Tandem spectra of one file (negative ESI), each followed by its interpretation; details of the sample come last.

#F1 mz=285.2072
59.0139[79] <C2H3O2->
64.0318[24] <C5H4-•>
87.0088[24] <C3H3O3->
102.8874[22]
121.0294[54] <C7H5O2->
136.9487[21]
238.9876[26]
267.1986[26]
285.2082[100] <C16H29O4- (precursor)>
The ion is C16H29O4-. Estimated probability 1.00. tR 5.9 min. Energy setting: 30.

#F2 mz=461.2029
59.0138[100] <C2H3O2->
97.0654[23] <C6H9O->
113.0611[33] <C6H9O2->
286.2626[17]
309.3202[18]
356.1475[17] <C17H24O8-•>
The ion is C21H33O11-. Estimated probability 0.97. tR 5.9 min. Energy setting: 30.

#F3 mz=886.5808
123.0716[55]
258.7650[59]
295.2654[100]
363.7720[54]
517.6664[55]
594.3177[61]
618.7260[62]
No confident match or formula. tR 5.9 min. Energy setting: 30.

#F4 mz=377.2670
59.0140[43] <C2H3O2->
65.0968[19]
264.0857[20]
295.2652[100] <C19H35O2- (C2H3NaO2 lost)>
The ion is C21H38NaO4-. Another ion of the same compound would help confirm this. Estimated probability 0.95. tR 5.9 min. Energy setting: 30.

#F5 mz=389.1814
59.0138[100] <C2H3O2->
87.0088[13] <C3H3O3->
376.4426[6]
The ion is C18H29O9-. Estimated probability 0.94. tR 5.9 min. Energy setting: 30.

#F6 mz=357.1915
59.0139[100] <C2H3O2->
69.9460[22]
87.0084[28] <C3H3O3->
143.0721[24] <C7H11O3->
155.1392[23]
262.2154[23]
The ion is C18H29O7-. Estimated probability 0.99. tR 5.9 min. Energy setting: 30.

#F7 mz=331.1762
59.0138[100] <C2H3O2->
87.0089[15] <C3H3O3->
96.9359[7]
271.1203[20]
331.1788[10] <C16H27O7- (precursor)>
The ion is C16H27O7-. Estimated probability 0.98. tR 5.9 min. Energy setting: 30.

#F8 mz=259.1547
59.0139[54] <C2H3O2->
87.0085[100] <C3H3O3->
99.0452[21] <C5H7O2->
113.0615[16] <C6H9O2->
143.0715[21] <C7H11O3->
197.8885[14]
259.1548[37] <C13H23O5- (precursor)>
The ion is C13H23O5-. Estimated probability 1.00. tR 5.9 min. Energy setting: 30.

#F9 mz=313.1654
59.0137[100] <C2H3O2->
87.0090[24] <C3H3O3->
215.0683[18]
313.1652[22] <C16H25O6- (precursor)>
The ion is C16H25O6-. Estimated probability 0.92. tR 5.9 min. Energy setting: 30.

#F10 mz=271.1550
59.0139[96] <C2H3O2->
87.0091[100] <C3H3O3->
97.0654[97] <C6H9O->
139.1135[78] <C9H15O->
The ion is C14H23O5-. Estimated probability 0.92. tR 5.9 min. Energy setting: 30.

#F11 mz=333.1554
57.0345[20] <C3H5O->
59.0138[100] <C2H3O2->
87.0088[48] <C3H3O3->
113.0609[31] <C6H9O2->
148.0119[17]
156.1853[21]
273.1360[36]
333.1547[28] <C15H25O8- (precursor)>
The ion is C15H25O8-. Estimated probability 0.98. tR 5.9 min. Energy setting: 30.

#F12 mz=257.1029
55.9119[46]
57.0345[57] <C3H5O->
59.0139[59] <C2H3O2->
87.0086[100] <C3H3O3->
153.0931[82] <C9H13O2->
157.1597[39]
179.9673[46]
213.1134[54] <C11H17O4- (CO2 lost)>
257.1054[92] <C12H17O6- (precursor)>
The ion is C12H17O6-. Estimated probability 0.99. tR 5.9 min. Energy setting: 30.

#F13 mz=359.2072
52.9935[14]
59.0138[100] <C2H3O2->
87.0090[16] <C3H3O3->
97.0662[13] <C6H9O->
The ion is C18H31O7-. Estimated probability 0.98. tR 5.9 min. Energy setting: 30.

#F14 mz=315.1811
53.0239[16]
59.0138[100] <C2H3O2->
62.0472[17]
73.0296[21] <C3H5O2->
87.0090[26] <C3H3O3->
97.0658[15] <C6H9O->
221.2033[15]
293.9666[14]
315.1842[28] <C16H27O6- (precursor)>
The ion is C16H27O6-. Estimated probability 0.99. tR 5.9 min. Energy setting: 30.

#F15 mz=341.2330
59.0141[62] <C2H3O2->
87.0086[35] <C3H3O3->
173.1925[35]
341.2343[100] <C19H33O5- (precursor)>
The ion is C19H33O5-. Estimated probability 0.98. tR 5.9 min. Energy setting: 30.

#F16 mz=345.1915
59.0138[100] <C2H3O2->
87.0087[30] <C3H3O3->
97.0660[24] <C6H9O->
224.9363[17]
The ion is C17H29O7-. Estimated probability 0.98. tR 5.9 min. Energy setting: 30.

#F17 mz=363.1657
57.0344[49] <C3H5O->
59.0139[100] <C2H3O2->
113.0621[50]
251.0421[44]
255.1637[42]
The ion is C16H27O9-. Estimated probability 0.91. tR 5.9 min. Energy setting: 30.

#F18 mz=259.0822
59.0139[60] <C2H3O2->
87.0086[100] <C3H3O3->
99.0452[24] <C5H7O2->
127.0983[15]
129.0239[16]
135.0847[17]
The ion is C11H15O7-. Estimated probability 0.99. tR 6.0 min. Energy setting: 30.

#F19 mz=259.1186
57.0346[13] <C3H5O->
59.0138[55] <C2H3O2->
73.0293[13] <C3H5O2->
87.0086[83] <C3H3O3->
95.0501[6] <C6H7O->
97.0657[9] <C6H9O->
99.0449[17] <C5H7O2->
111.0815[11] <C7H11O->
113.0606[10] <C6H9O2->
127.0400[5] <C6H7O3->
143.0712[16] <C7H11O3->
153.0921[8] <C9H13O2->
199.0970[5] <C10H15O4- (C2H4O2 lost)>
259.1194[100] <C12H19O6- (precursor)>
The ion is C12H19O6-. Estimated probability 1.00. tR 6.0 min. Energy setting: 30.

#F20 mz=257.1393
60.0836[42]
87.0088[68] <C3H3O3->
97.0662[41] <C6H9O->
137.0608[54] <C8H9O2->
153.0922[62] <C9H13O2->
257.1394[100] <C13H21O5- (precursor)>
The ion is C13H21O5-. Estimated probability 0.95. tR 6.0 min. Energy setting: 30.

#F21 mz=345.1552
59.0138[100] <C2H3O2->
87.0092[34] <C3H3O3->
113.0611[18] <C6H9O2->
230.7957[20]
345.1546[34] <C16H25O8- (precursor)>
The ion is C16H25O8-. Estimated probability 0.92. tR 6.0 min. Energy setting: 30.

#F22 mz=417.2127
59.0138[100] <C2H3O2->
87.0087[16] <C3H3O3->
99.0459[10] <C5H7O2->
234.1212[11]
The ion is C20H33O9-. Estimated probability 0.92. tR 6.0 min. Energy setting: 30.

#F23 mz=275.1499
58.0067[28]
59.0139[73] <C2H3O2->
87.0087[31] <C3H3O3->
135.0714[25]
275.1513[100] <C13H23O6- (precursor)>
The ion is C13H23O6-. Estimated probability 0.92. tR 6.0 min. Energy setting: 30.

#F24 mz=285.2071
59.0139[100] <C2H3O2->
60.9642[30]
87.0088[59] <C3H3O3->
121.0292[51] <C7H5O2->
267.1971[39] <C16H27O3- (H2O lost)>
268.7676[35]
285.2078[82] <C16H29O4- (precursor)>
The ion is C16H29O4-. Estimated probability 1.00. tR 6.0 min. Energy setting: 30.

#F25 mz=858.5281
168.0436[6] <C4H11NO4P->
224.0699[5] <C7H15NO5P->
257.2289[14]
275.2018[100] <C18H27O2->
276.2061[9]
281.2493[14] <C18H33O2->
295.2278[21] <C18H31O3->
301.2172[71] <C20H29O2->
302.2213[7]
303.2350[4]
500.2813[5]
526.2941[4] <C27H45NO7P->
784.5090[21]
785.4922[8]
[M+CH3COO]- of PC 38:9, C46H74NO8P. Estimated probability 0.95. tR 6.0 min. Energy setting: 30.

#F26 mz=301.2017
59.0139[100] <C2H3O2->
87.0088[31] <C3H3O3->
95.9657[15]
246.2420[17]
The ion is C16H29O5-. Estimated probability 0.95. tR 6.0 min. Energy setting: 30.

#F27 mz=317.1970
57.0344[28] <C3H5O->
59.0138[100] <C2H3O2->
87.0090[22] <C3H3O3->
87.8659[15]
99.0448[68] <C5H7O2->
113.0608[26] <C6H9O2->
229.1653[15]
257.1400[19] <C13H21O5- (C3H8O lost)>
317.2003[23] <C16H29O6- (precursor)>
The ion is C16H29O6-. Estimated probability 0.98. tR 6.0 min. Energy setting: 30.

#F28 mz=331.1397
59.0138[100] <C2H3O2->
78.9376[9]
87.0092[15] <C3H3O3->
271.1190[18] <C13H19O6- (C2H4O2 lost)>
The ion is C15H23O8-. Estimated probability 0.99. tR 6.0 min. Energy setting: 30.

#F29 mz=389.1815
59.0138[100] <C2H3O2->
73.0287[6] <C3H5O2->
87.0092[10] <C3H3O3->
133.0610[6]
184.9346[6]
259.1195[6] <C12H19O6->
329.1621[6]
364.1476[5]
The ion is C18H29O9-. Estimated probability 0.98. tR 6.0 min. Energy setting: 30.

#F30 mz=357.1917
59.0139[100] <C2H3O2->
87.0088[35] <C3H3O3->
143.0710[32] <C7H11O3->
168.9317[26]
238.1738[27]
The ion is C18H29O7-. Estimated probability 0.92. tR 6.0 min. Energy setting: 30.

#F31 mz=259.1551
57.0346[22] <C3H5O->
59.0138[83] <C2H3O2->
87.0087[100] <C3H3O3->
111.0816[18] <C7H11O->
168.1543[15]
178.8915[16]
259.1553[42] <C13H23O5- (precursor)>
The ion is C13H23O5-. Estimated probability 1.00. tR 6.0 min. Energy setting: 30.

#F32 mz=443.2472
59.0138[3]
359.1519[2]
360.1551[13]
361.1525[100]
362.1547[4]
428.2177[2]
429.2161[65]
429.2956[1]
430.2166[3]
Unassigned. tR 6.0 min. Energy setting: 30.

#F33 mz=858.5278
168.0433[11] <C4H11NO4P->
244.9519[6]
257.2287[13]
260.0236[6]
275.2018[100] <C18H27O2->
276.2048[59]
281.2488[16] <C18H33O2->
295.2288[12] <C18H31O3->
301.2173[69] <C20H29O2->
302.2204[49]
332.1454[6] <C25H18N->
500.2913[7]
772.4719[6] <C47H67NO6P- (CH10O4 lost)>
785.4907[27]
The ion is C48H77NO10P-. Class: Glycerophospholipids. Estimated probability 0.93. tR 6.0 min. Energy setting: 30.

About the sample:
Species: Caenorhabditis elegans
MS platform: Thermo Orbitrap ID-X Tribrid
This injection: method: negative mode lipidomics, C18; material: whole worms (day 1 adults); time: day 1 adult; genotype: osm-8(dr170) mutant; medium: NGM plates with OP50, 51 mM NaCl; sample source: C.Elegans tissue
Title: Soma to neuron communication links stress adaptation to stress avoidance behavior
